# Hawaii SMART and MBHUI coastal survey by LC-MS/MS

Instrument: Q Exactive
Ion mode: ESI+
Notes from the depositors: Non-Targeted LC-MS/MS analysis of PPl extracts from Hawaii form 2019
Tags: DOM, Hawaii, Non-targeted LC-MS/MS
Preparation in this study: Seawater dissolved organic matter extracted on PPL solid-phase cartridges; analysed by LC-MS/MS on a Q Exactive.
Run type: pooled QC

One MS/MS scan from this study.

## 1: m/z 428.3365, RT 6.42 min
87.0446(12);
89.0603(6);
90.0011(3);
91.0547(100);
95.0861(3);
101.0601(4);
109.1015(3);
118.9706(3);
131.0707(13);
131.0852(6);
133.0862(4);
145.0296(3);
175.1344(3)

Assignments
1 (428.3365): Formula C24H45NO5 ([M+H]+), rings plus double bonds: 3. No structure assigned.
